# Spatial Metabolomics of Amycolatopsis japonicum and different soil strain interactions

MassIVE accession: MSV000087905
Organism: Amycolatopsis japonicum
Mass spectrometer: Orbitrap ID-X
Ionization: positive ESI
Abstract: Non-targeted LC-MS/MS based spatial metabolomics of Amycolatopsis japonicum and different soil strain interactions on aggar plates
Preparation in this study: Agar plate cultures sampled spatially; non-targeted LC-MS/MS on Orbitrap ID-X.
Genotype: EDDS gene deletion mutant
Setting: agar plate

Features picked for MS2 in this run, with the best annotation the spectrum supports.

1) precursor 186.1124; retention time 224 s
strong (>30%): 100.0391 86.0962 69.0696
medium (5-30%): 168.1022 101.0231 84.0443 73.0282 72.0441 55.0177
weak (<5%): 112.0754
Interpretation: Ion formula C9H16NO3+; adduct and structure open.
Assigned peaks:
- 168.1022: C9H14NO2+ (H2O lost)
- 112.0754: C6H10NO+ (C3H6O2 lost)
- 101.0231: C4H5O3+ (C5H11N lost)
- 100.0391: C4H6NO2+ (C5H10O lost)
- 86.0962: C5H12N+
- 84.0443: C4H6NO+
- 73.0282: C3H5O2+
- 72.0441: C3H6NO+
- 69.0696: C5H9+
- 55.0177: C3H3O+

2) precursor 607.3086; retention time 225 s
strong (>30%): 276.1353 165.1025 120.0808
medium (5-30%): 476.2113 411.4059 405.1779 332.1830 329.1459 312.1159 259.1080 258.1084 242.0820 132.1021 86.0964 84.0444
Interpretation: Likely formula C28H42N6O9 ([M+H]+, ion C28H43N6O9+). Class: Carboxylic acids and derivatives.
Assigned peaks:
- 476.2113: C22H30N5O7+
- 405.1779: C21H27NO7+•
- 329.1459: C13H21N4O6+
- 276.1353: C16H20O4+•
- 259.1080: C14H15N2O3+
- 258.1084: C10H16N3O5+
- 165.1025: C9H13N2O+
- 132.1021: C6H14NO2+
- 120.0808: C8H10N+
- 86.0964: C5H12N+
- 84.0444: C4H6NO+

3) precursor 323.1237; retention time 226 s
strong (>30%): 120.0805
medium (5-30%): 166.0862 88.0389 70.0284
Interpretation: Likely formula C15H18N2O6 ([M+H]+, ion C15H19N2O6+). Class: Carboxylic acids and derivatives.
Assigned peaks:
- 166.0862: C9H12NO2+
- 120.0805: C8H10N+
- 88.0389: C3H6NO2+
- 70.0284: C3H4NO+
Chance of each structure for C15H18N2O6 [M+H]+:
- 21% CC(=O)NC(CC(=O)O)C(=O)NC(Cc1ccccc1)C(=O)O (in silico)
- 79% none of these

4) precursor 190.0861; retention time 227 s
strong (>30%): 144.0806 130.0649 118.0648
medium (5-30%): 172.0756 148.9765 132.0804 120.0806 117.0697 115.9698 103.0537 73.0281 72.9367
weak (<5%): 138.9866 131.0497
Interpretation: Likely formula C11H11NO2 ([M+H]+, ion C11H12NO2+). Class: Indoles and derivatives.
Assigned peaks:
- 172.0756: C11H10NO+ (H2O lost)
- 144.0806: C10H10N+ (CH2O2 lost)
- 132.0804: C9H10N+ (C2H2O2 lost)
- 131.0497: C9H7O+ (C2H5NO lost)
- 130.0649: C9H8N+ (C2H4O2 lost)
- 120.0806: C8H10N+ (C3H2O2 lost)
- 118.0648: C8H8N+ (C3H4O2 lost)
- 117.0697: C9H9+ (C2H3NO2 lost)
- 103.0537: C8H7+ (C3H5NO2 lost)
- 73.0281: C3H5O2+
Chance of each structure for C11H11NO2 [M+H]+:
- 12% 2-hydroxy-3-(1H-indol-3-yl)propanal, O=CC(O)Cc1c[nH]c2ccccc12
- 5% 2-hydroxy-3-(1H-indol-2-yl)propanal, O=CC(O)Cc1cc2ccccc2[nH]1
- 83% none of these

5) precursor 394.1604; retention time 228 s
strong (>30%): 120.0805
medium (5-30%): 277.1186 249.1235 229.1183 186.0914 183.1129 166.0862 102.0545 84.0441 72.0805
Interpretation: Likely formula C18H23N3O7 ([M+H]+, ion C18H24N3O7+).
Assigned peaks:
- 277.1186: C14H17N2O4+
- 249.1235: C13H17N2O3+
- 229.1183: C10H17N2O4+
- 186.0914: C12H12NO+
- 183.1129: C9H15N2O2+
- 166.0862: C9H12NO2+
- 120.0805: C8H10N+
- 102.0545: C4H8NO2+
- 84.0441: C4H6NO+
- 72.0805: C4H10N+

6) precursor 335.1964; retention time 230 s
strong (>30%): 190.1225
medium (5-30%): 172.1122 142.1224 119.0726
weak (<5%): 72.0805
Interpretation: Likely formula C18H26N2O4 ([M+H]+, ion C18H27N2O4+). Class: Carboxylic acids and derivatives.
Assigned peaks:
- 190.1225: C12H16NO+
- 172.1122: C12H14N+
- 142.1224: C8H16NO+
- 119.0726: C8H9N+•
- 72.0805: C4H10N+
Chance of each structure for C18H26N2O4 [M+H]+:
- 14% CC(=O)C(C)NC(Cc1ccccc1)C(=O)NC(C(=O)O)C(C)C (in silico)
- 86% none of these

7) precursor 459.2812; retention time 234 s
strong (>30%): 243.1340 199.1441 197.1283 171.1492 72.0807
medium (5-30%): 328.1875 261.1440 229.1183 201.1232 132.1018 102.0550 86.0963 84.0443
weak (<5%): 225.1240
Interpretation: Likely formula C21H38N4O7 ([M+H]+, ion C21H39N4O7+).
Assigned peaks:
- 261.1440: C11H21N2O5+
- 243.1340: C11H19N2O4+
- 229.1183: C10H17N2O4+
- 201.1232: C9H17N2O3+
- 199.1441: C10H19N2O2+
- 197.1283: C10H17N2O2+
- 171.1492: C9H19N2O+
- 132.1018: C6H14NO2+
- 102.0550: C4H8NO2+
- 86.0963: C5H12N+
- 84.0443: C4H6NO+
- 72.0807: C4H10N+
Chance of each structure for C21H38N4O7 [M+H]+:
- 13% CC(C)CC(NC(=O)C(CCC(=O)O)NC(=O)C(NC(=O)C(N)C(C)C)C(C)C)C(=O)O (in silico)
- 3% CCC(C)C(NC(=O)C(CCC(=O)O)NC(=O)C(NC(=O)C(N)C(C)C)C(C)C)C(=O)O (in silico)
- 84% none of these

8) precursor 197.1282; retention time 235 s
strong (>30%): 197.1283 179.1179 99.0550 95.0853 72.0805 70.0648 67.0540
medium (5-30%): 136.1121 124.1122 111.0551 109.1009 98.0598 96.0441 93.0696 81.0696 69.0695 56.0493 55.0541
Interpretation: Ion formula C10H17N2O2+; adduct and structure open.
Assigned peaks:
- 197.1283: C10H17N2O2+ precursor
- 179.1179: C10H15N2O+ (H2O lost)
- 136.1121: C9H14N+ (CH3NO2 lost)
- 124.1122: C8H14N+ (C2H3NO2 lost)
- 111.0551: C5H7N2O+ (C5H10O lost)
- 109.1009: C8H13+ (C2H4N2O2 lost)
- 99.0550: C4H7N2O+ (C6H10O lost)
- 98.0598: C5H8NO+ (C5H9NO lost)
- 96.0441: C5H6NO+
- 95.0853: C7H11+
- 93.0696: C7H9+
- 81.0696: C6H9+
- 72.0805: C4H10N+
- 70.0648: C4H8N+
- 69.0695: C5H9+
- 67.0540: C5H7+
- 56.0493: C3H6N+
- 55.0541: C4H7+

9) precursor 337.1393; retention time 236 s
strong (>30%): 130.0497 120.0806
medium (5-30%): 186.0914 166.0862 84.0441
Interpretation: Likely formula C16H20N2O6 ([M+H]+, ion C16H21N2O6+). Class: Carboxylic acids and derivatives.
Assigned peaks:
- 186.0914: C12H12NO+
- 166.0862: C9H12NO2+
- 130.0497: C5H8NO3+
- 120.0806: C8H10N+
- 84.0441: C4H6NO+
Chance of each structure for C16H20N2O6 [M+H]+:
- 19% CC(=O)NC(CCC(=O)NC(Cc1ccccc1)C(=O)O)C(=O)O (in silico)
- 81% none of these

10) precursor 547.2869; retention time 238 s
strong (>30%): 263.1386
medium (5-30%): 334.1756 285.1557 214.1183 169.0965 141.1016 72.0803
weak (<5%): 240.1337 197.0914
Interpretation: Likely formula C26H38N6O7 ([M+H]+, ion C26H39N6O7+). Class: Polypeptides.
Assigned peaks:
- 334.1756: C17H24N3O4+
- 285.1557: C12H21N4O4+
- 263.1386: C14H19N2O3+
- 240.1337: C11H18N3O3+
- 214.1183: C9H16N3O3+
- 197.0914: C9H13N2O3+
- 169.0965: C8H13N2O2+
- 141.1016: C7H13N2O+
- 72.0803: C4H10N+
Chance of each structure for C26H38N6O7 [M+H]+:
- 16% CC(NC(=O)C(CC(N)=O)NC(=O)C(N)C(C)C)C(=O)N1CCCC1C(=O)NC(Cc1ccccc1)C(=O)O (in silico)
- 84% none of these

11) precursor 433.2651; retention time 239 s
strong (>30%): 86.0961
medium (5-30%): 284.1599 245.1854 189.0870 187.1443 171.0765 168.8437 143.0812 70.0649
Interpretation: Likely formula C19H36N4O7 ([M+H]+, ion C19H37N4O7+).
Assigned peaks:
- 284.1599: C13H22N3O4+
- 245.1854: C12H25N2O3+
- 189.0870: C7H13N2O4+
- 187.1443: C9H19N2O2+
- 171.0765: C7H11N2O3+
- 143.0812: C6H11N2O2+
- 86.0961: C5H12N+
- 70.0649: C4H8N+

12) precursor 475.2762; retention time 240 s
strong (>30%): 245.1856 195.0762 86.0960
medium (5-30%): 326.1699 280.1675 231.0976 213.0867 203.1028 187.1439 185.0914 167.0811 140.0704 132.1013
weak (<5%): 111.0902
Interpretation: Likely formula C21H38N4O8 ([M+H]+, ion C21H39N4O8+). Class: Polypeptides.
Assigned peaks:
- 326.1699: C15H24N3O5+
- 245.1856: C12H25N2O3+
- 231.0976: C9H15N2O5+
- 213.0867: C9H13N2O4+
- 203.1028: C8H15N2O4+
- 195.0762: C9H11N2O3+
- 187.1439: C9H19N2O2+
- 185.0914: C8H13N2O3+
- 167.0811: C8H11N2O2+
- 140.0704: C7H10NO2+
- 132.1013: C6H14NO2+
- 86.0960: C5H12N+

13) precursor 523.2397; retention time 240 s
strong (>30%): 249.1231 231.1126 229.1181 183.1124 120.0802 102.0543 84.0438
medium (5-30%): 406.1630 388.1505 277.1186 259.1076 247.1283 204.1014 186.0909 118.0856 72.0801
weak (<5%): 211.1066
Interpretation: Likely formula C24H34N4O9 ([M+H]+, ion C24H35N4O9+).
Assigned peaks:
- 388.1505: C19H22N3O6+
- 277.1186: C14H17N2O4+
- 259.1076: C14H15N2O3+
- 249.1231: C13H17N2O3+
- 247.1283: C10H19N2O5+
- 231.1126: C13H15N2O2+
- 229.1181: C10H17N2O4+
- 211.1066: C10H15N2O3+
- 204.1014: C12H14NO2+
- 186.0909: C12H12NO+
- 183.1124: C9H15N2O2+
- 120.0802: C8H10N+
- 118.0856: C5H12NO2+
- 102.0543: C4H8NO2+
- 84.0438: C4H6NO+
- 72.0801: C4H10N+
Chance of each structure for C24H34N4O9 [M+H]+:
- 22% CC(C)C(NC(=O)C(CCC(=O)O)NC(=O)C(Cc1ccccc1)NC(=O)C(N)CCC(=O)O)C(=O)O (in silico)
- 78% none of these

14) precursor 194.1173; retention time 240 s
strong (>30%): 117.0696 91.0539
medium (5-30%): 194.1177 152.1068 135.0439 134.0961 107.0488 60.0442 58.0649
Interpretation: Ion formula C11H16NO2+; adduct and structure open.
Assigned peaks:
- 194.1177: C11H16NO2+ precursor
- 152.1068: C9H14NO+ (C2H2O lost)
- 135.0439: C8H7O2+ (C3H9N lost)
- 134.0961: C9H12N+ (C2H4O2 lost)
- 117.0696: C9H9+ (C2H7NO2 lost)
- 107.0488: C7H7O+ (C4H9NO lost)
- 91.0539: C7H7+
- 60.0442: C2H6NO+
- 58.0649: C3H8N+

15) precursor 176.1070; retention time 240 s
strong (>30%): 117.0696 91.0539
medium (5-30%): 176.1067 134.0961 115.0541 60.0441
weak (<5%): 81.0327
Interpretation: Ion formula C11H14NO+; adduct and structure open.
Assigned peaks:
- 176.1067: C11H14NO+ precursor
- 134.0961: C9H12N+ (C2H2O lost)
- 117.0696: C9H9+ (C2H5NO lost)
- 115.0541: C9H7+ (C2H7NO lost)
- 91.0539: C7H7+ (C4H7NO lost)
- 81.0327: C5H5O+ (C6H9N lost)
- 60.0441: C2H6NO+
Chance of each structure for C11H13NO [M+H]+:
- 13% 4-benzyl-2-methyl-4,5-dihydro-1,3-oxazole, CC1=NC(Cc2ccccc2)CO1
- 87% none of these

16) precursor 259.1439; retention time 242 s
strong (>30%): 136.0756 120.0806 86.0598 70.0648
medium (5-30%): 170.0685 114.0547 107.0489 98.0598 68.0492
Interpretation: Level 4: C15H18N2O2 | [M+H]+.
Assigned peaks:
- 136.0756: C8H10NO+
- 120.0806: C8H10N+
- 114.0547: C5H8NO2+
- 107.0489: C7H7O+
- 98.0598: C5H8NO+
- 86.0598: C4H8NO+
- 70.0648: C4H8N+
- 68.0492: C4H6N+

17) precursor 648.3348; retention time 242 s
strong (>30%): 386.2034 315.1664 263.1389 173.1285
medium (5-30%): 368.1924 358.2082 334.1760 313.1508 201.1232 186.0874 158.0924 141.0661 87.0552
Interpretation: Likely formula C30H45N7O9 ([M+H]+, ion C30H46N7O9+).
Assigned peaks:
- 386.2034: C16H28N5O6+
- 368.1924: C16H26N5O5+
- 358.2082: C15H28N5O5+
- 315.1664: C13H23N4O5+
- 313.1508: C13H21N4O5+
- 263.1389: C14H19N2O3+
- 201.1232: C9H17N2O3+
- 186.0874: C7H12N3O3+
- 173.1285: C8H17N2O2+
- 158.0924: C6H12N3O2+
- 141.0661: C6H9N2O2+
- 87.0552: C3H7N2O+
Chance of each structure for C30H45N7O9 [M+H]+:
- 12% CC(NC(=O)C(CC(N)=O)NC(=O)C(NC(=O)C(N)C(C)O)C(C)C)C(=O)N1CCCC1C(=O)NC(Cc1ccccc1)C(=O)O (in silico)
- 88% none of these

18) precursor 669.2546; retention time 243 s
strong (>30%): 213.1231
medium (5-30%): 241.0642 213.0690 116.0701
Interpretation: Ion formula C28H41N6O11S+; adduct and structure open.
Assigned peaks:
- 213.1231: C10H17N2O3+
- 116.0701: C5H10NO2+

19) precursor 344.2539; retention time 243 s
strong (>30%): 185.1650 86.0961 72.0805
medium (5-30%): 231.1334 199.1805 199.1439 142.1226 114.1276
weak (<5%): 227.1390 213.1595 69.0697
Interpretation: Likely formula C17H33N3O4 ([M+H]+, ion C17H34N3O4+). Class: Polypeptides.
Assigned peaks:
- 231.1334: C10H19N2O4+
- 227.1390: C11H19N2O3+
- 213.1595: C11H21N2O2+
- 199.1805: C11H23N2O+
- 199.1439: C10H19N2O2+
- 185.1650: C10H21N2O+
- 142.1226: C8H16NO+
- 114.1276: C7H16N+
- 86.0961: C5H12N+
- 72.0805: C4H10N+
- 69.0697: C5H9+

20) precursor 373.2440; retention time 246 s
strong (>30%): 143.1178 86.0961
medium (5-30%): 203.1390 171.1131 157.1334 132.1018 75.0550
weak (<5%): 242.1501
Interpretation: Likely formula C17H32N4O5 ([M+H]+, ion C17H33N4O5+).
Assigned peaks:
- 242.1501: C11H20N3O3+
- 203.1390: C9H19N2O3+
- 171.1131: C8H15N2O2+
- 157.1334: C8H17N2O+
- 143.1178: C7H15N2O+
- 132.1018: C6H14NO2+
- 86.0961: C5H12N+
- 75.0550: C2H7N2O+

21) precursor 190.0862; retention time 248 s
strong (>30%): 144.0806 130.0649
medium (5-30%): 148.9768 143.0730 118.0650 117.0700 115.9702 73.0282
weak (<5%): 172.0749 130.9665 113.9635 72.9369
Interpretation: Likely formula C11H11NO2 ([M+H]+, ion C11H12NO2+). Class: Indoles and derivatives.
Assigned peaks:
- 172.0749: C11H10NO+ (H2O lost)
- 144.0806: C10H10N+ (CH2O2 lost)
- 130.0649: C9H8N+ (C2H4O2 lost)
- 118.0650: C8H8N+ (C3H4O2 lost)
- 117.0700: C9H9+ (C2H3NO2 lost)
- 73.0282: C3H5O2+
Chance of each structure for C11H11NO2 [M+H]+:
- 13% 2-hydroxy-3-(1H-indol-3-yl)propanal, O=CC(O)Cc1c[nH]c2ccccc12
- 5% 2-hydroxy-3-(1H-indol-2-yl)propanal, O=CC(O)Cc1cc2ccccc2[nH]1
- 82% none of these

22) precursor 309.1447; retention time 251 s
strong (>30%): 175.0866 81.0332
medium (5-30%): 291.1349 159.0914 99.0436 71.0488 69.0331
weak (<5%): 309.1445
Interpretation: Likely formula C15H20N2O5 ([M+H]+, ion C15H21N2O5+). Class: Diazanaphthalenes.
Assigned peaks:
- 309.1445: C15H21N2O5+ precursor
- 175.0866: C10H11N2O+
- 159.0914: C10H11N2+
- 99.0436: C5H7O2+
- 81.0332: C5H5O+
- 71.0488: C4H7O+
- 69.0331: C4H5O+
Chance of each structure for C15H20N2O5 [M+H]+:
- 44% Cc1cc2ncc(=O)n(CC(O)C(O)C(O)CO)c2cc1C
- 56% none of these

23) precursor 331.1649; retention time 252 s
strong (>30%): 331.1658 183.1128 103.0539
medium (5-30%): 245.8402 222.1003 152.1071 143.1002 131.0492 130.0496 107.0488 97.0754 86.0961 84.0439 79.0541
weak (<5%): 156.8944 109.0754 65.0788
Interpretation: Ion formula C18H23N2O4+; adduct and structure open.
Assigned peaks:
- 331.1658: C18H23N2O4+ precursor
- 183.1128: C9H15N2O2+
- 152.1071: C9H14NO+
- 131.0492: C9H7O+
- 130.0496: C5H8NO3+
- 109.0754: C6H9N2+
- 107.0488: C7H7O+
- 103.0539: C8H7+
- 97.0754: C5H9N2+
- 86.0961: C5H12N+
- 84.0439: C4H6NO+
- 79.0541: C6H7+
Chance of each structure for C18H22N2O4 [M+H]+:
- 12% CC(=N)N1C2CC(OC(=O)C(CO)c3ccccc3)CC1C1OC12
- 88% none of these

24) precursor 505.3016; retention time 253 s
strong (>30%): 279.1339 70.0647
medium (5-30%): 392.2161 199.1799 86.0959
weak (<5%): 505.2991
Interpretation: Likely formula C26H40N4O6 ([M+H]+, ion C26H41N4O6+).
Assigned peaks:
- 505.2991: C26H41N4O6+ precursor
- 392.2161: C20H30N3O5+
- 279.1339: C14H19N2O4+
- 199.1799: C11H23N2O+
- 86.0959: C5H12N+
- 70.0647: C4H8N+

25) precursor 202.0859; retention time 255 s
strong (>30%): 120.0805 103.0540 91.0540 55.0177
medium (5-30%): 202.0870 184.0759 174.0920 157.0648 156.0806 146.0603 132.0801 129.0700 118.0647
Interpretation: Ion formula C12H12NO2+; adduct and structure open.
Assigned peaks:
- 202.0870: C12H12NO2+ precursor
- 184.0759: C12H10NO+ (H2O lost)
- 157.0648: C11H9O+ (CH3NO lost)
- 156.0806: C11H10N+ (CH2O2 lost)
- 146.0603: C9H8NO+ (C3H4O lost)
- 132.0801: C9H10N+ (C3H2O2 lost)
- 129.0700: C10H9+ (C2H3NO2 lost)
- 120.0805: C8H10N+ (C4H2O2 lost)
- 118.0647: C8H8N+ (C4H4O2 lost)
- 103.0540: C8H7+ (C4H5NO2 lost)
- 91.0540: C7H7+
- 55.0177: C3H3O+

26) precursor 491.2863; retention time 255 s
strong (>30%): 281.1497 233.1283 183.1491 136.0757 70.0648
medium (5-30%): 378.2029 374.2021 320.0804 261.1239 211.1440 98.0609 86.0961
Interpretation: Likely formula C25H38N4O6 ([M+H]+, ion C25H39N4O6+). Class: Polypeptides.
Assigned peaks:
- 281.1497: C14H21N2O4+
- 233.1283: C13H17N2O2+
- 211.1440: C11H19N2O2+
- 183.1491: C10H19N2O+
- 136.0757: C8H10NO+
- 86.0961: C5H12N+
- 70.0648: C4H8N+
Chance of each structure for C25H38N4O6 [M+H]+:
- 22% CCC(C)C(N)C(=O)N1CCCC1C(=O)NC(Cc1ccc(O)cc1)C(=O)NC(C(=O)O)C(C)C (in silico)
- 78% none of these

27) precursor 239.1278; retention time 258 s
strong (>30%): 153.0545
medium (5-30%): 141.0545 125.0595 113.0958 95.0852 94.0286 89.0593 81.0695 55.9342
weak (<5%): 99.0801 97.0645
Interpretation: Likely formula C13H18O4 ([M+H]+, ion C13H19O4+).
Assigned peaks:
- 153.0545: C8H9O3+ (C5H10O lost)
- 141.0545: C7H9O3+ (C6H10O lost)
- 125.0595: C7H9O2+
- 113.0958: C7H13O+
- 99.0801: C6H11O+
- 97.0645: C6H9O+
- 95.0852: C7H11+
- 89.0593: C4H9O2+
- 81.0695: C6H9+

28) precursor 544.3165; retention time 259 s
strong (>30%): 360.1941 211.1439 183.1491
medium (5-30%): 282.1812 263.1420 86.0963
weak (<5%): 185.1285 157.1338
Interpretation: Likely formula C25H45N5O6S ([M+H]+, ion C25H46N5O6S+). Class: Polypeptides.
Assigned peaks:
- 360.1941: C16H30N3O4S+
- 282.1812: C14H24N3O3+
- 211.1439: C11H19N2O2+
- 185.1285: C9H17N2O2+
- 183.1491: C10H19N2O+
- 157.1338: C8H17N2O+
- 86.0963: C5H12N+
Chance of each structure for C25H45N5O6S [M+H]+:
- 5% CCC(C)C(N)C(=O)NC(C)C(=O)N1CCCC1C(=O)NC(C(=O)NC(CCSC)C(=O)O)C(C)CC (in silico)
- 4% CCC(C)C(N)C(=O)NC(C)C(=O)N1CCCC1C(=O)NC(CC(C)C)C(=O)NC(CCSC)C(=O)O (in silico)
- 3% CSCCC(NC(=O)C(CC(C)C)NC(=O)C1CCCN1C(=O)C(C)NC(=O)C(N)CC(C)C)C(=O)O (in silico)
- 88% none of these

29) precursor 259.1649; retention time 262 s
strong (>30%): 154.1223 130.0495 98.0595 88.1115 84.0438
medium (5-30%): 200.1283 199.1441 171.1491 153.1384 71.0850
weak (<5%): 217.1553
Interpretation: Likely formula C12H22N2O4 ([M+H]+, ion C12H23N2O4+). Class: Carboxylic acids and derivatives.
Assigned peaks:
- 200.1283: C10H18NO3+ (C2H5NO lost)
- 199.1441: C10H19N2O2+ (C2H4O2 lost)
- 171.1491: C9H19N2O+ (C3H4O3 lost)
- 154.1223: C9H16NO+
- 153.1384: C9H17N2+
- 130.0495: C5H8NO3+
- 98.0595: C5H8NO+
- 88.1115: C5H14N+
- 84.0438: C4H6NO+
- 71.0850: C5H11+
Chance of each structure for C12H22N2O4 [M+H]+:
- 9% CCCCCNC(=O)CCC(NC(C)=O)C(=O)O (in silico)
- 4% CC(=O)NC(CCC(=O)NCCC(C)C)C(=O)O (in silico)
- 87% none of these
